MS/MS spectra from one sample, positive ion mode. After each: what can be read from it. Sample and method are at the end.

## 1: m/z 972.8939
- 100.114 | 1
- 263.237 | 1
- 589.518 | 1
- 601.518 | 18 "C39H69O4+"
- 603.533 | 6 "C39H71O4+"
- 629.547 | 1
- 645.581 | 1
- 659.591 | 1
- 673.611 | 30 "C44H81O4+"
- 675.626 | 18 "C44H83O4+"
- 699.626 | 1
- 701.642 | 1
- 873.722 | 1
- 913.821 | 2 "C59H109O6+ (C3H9N lost)"
- 914.823 | 1
- 954.948 | 2
- 955.867 | 3 "C62H115O6+ (NH3 lost)"
- 972.891 | 100 "C62H118NO6+ (precursor)"
ID: Lipid: TG 59:3 (C62H114O6, [M+NH4]+). Retention time: 676 s.

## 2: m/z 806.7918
- 184.075 | 3
- 477.476 | 2
- 505.501 | 2
- 507.515 | 25 "C34H67O2+"
- 533.529 | 62 "C36H69O2+"
- 535.544 | 50 "C36H71O2+"
- 547.546 | 3 "C37H71O2+"
- 549.547 | 2
- 561.561 | 19 "C38H73O2+"
- 563.573 | 5
- 691.659 | 7 "C45H87O4+"
- 789.771 | 5 "C52H101O4+ (NH3 lost)"
- 806.795 | 100 "C52H104NO4+ (precursor)"
ID: Ion formula probably C52H104NO4+. Retention time: 673 s.

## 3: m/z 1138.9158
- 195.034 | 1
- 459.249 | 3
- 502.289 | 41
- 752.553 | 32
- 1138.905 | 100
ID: Not annotated. Retention time: 672 s.

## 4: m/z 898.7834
- 263.239 | 1
- 550.561 | 2
- 551.569 | 1
- 599.501 | 27 "C39H67O4+"
- 601.518 | 39 "C39H69O4+"
- 603.536 | 3 "C39H71O4+"
- 863.744 | 1
- 881.759 | 14 "C57H101O6+ (NH3 lost)"
- 898.783 | 100 "C57H104NO6+ (precursor)"
ID: Lipid: TG 54:5 (C57H100O6, [M+NH4]+). Retention time: 673 s.

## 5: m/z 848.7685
- 548.549 | 3
- 549.487 | 24 "C35H65O4+"
- 549.548 | 4
- 550.563 | 3
- 551.501 | 16 "C35H67O4+"
- 551.565 | 3
- 574.562 | 2
- 575.503 | 54 "C37H67O4+"
- 576.511 | 1
- 576.578 | 2
- 577.516 | 20
- 577.583 | 2
- 603.532 | 7
- 663.616 | 1
- 831.735 | 2
- 848.767 | 100 "C53H102NO6+ (precursor)"
ID: Level 3: TG 50:2 | C53H98O6 | [M+NH4]+. Only the total of carbons and double bonds is known. Retention time: 675 s.

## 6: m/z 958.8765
- 265.253 | 2
- 575.503 | 10 "C37H67O4+"
- 577.519 | 3 "C37H69O4+"
- 601.518 | 28 "C39H69O4+"
- 603.533 | 44 "C39H71O4+"
- 605.548 | 3
- 629.549 | 8 "C41H73O4+"
- 631.565 | 33 "C41H75O4+"
- 633.580 | 4 "C41H77O4+"
- 657.581 | 11 "C43H77O4+"
- 659.594 | 76
- 661.612 | 36 "C43H81O4+"
- 685.612 | 12 "C45H81O4+"
- 687.626 | 4 "C45H83O4+"
- 923.841 | 2
- 941.851 | 14 "C61H113O6+ (NH3 lost)"
- 955.794 | 3
- 958.873 | 100 "C61H116NO6+ (precursor)"
ID: Lipid: TG 58:3 (C61H112O6, [M+NH4]+). Retention time: 668 s.

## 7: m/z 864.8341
- 537.527 | 3
- 549.489 | 2
- 563.538 | 25 "C37H71O3+"
- 565.554 | 100 "C37H73O3+"
- 577.519 | 19
- 579.534 | 3
- 591.570 | 88 "C39H75O3+"
- 593.582 | 8
- 605.549 | 8
- 619.602 | 4 "C41H79O3+"
- 847.808 | 20
ID: Ion formula probably C55H110NO5+. Retention time: 675 s.

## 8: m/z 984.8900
- 599.499 | 2
- 601.518 | 27 "C39H69O4+"
- 603.532 | 7
- 629.548 | 3 "C41H73O4+"
- 657.579 | 2 "C43H77O4+"
- 659.595 | 1
- 683.593 | 1
- 685.611 | 39 "C45H81O4+"
- 687.627 | 30 "C45H83O4+"
- 949.853 | 1
- 967.866 | 10 "C63H115O6+ (NH3 lost)"
- 981.733 | 1
- 984.890 | 100 "C63H118NO6+ (precursor)"
ID: Lipid: TG 60:4 (C63H114O6, [M+NH4]+). Retention time: 670 s.

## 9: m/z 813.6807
- 125.000 | 1
- 184.074 | 29 "C5H15NO4P+"
- 207.999 | 1
- 606.558 | 1
- 628.538 | 1
- 633.626 | 1
- 795.659 | 1
- 795.688 | 2
- 813.682 | 100 "C47H94N2O6P+ (precursor)"
ID: sphingomyelin; SM 42:2;O2; C47H93N2O6P; [M+H]+. Retention time: 680 s.

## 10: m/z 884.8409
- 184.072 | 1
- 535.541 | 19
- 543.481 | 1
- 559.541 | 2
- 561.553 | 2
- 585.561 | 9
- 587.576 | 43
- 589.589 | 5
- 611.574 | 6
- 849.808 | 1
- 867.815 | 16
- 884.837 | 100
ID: Unknown. Retention time: 678 s.

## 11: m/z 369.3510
- 81.071 | 4
- 95.086 | 4 "C7H11+"
- 109.103 | 4
- 119.086 | 3 "C9H11+"
- 121.103 | 3
- 133.102 | 3 "C10H13+"
- 135.118 | 7 "C10H15+"
- 147.117 | 12 "C11H15+"
- 149.133 | 4 "C11H17+"
- 161.133 | 13 "C12H17+"
- 175.149 | 6 "C13H19+"
- 189.164 | 3 "C14H21+"
- 203.180 | 3 "C15H23+"
- 215.180 | 5 "C16H23+"
- 243.211 | 3 "C18H27+"
- 257.226 | 3 "C19H29+"
- 259.243 | 4 "C19H31+"
- 369.352 | 100 "C27H45+ (precursor)"
ID: Composition C27H45+; not identified further. Class: Steroids and steroid derivatives. Retention time: 672 s.

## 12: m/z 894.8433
- 184.072 | 1
- 509.457 | 1
- 549.562 | 9 "C37H73O2+"
- 551.502 | 2
- 579.534 | 20 "C37H71O4+"
- 592.562 | 1
- 593.548 | 24 "C38H73O4+"
- 594.582 | 3 "C38H76NO3+"
- 595.585 | 2
- 607.565 | 43 "C39H75O4+"
- 621.583 | 10 "C40H77O4+"
- 635.597 | 1
- 649.611 | 2 "C42H81O4+"
- 689.644 | 3
- 711.625 | 9
- 835.616 | 13
- 877.834 | 1
- 894.837 | 100
ID: Level 3: TG 53:0 | C56H108O6 | [M+NH4]+. Retention time: 673 s.

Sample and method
Source: Mus musculus
Strain: BL6 (C57BL/6J)
Method: QTOF positive mode
Genotype: db/+ heterozygote
Treatment: high-fat diet (54% kcal lard)
Time: 36 weeks of age
Material: sciatic nerve
Data set: Metabolomics Workbench ST000780 - GNPS - High fat diet and sciatic nerves functions
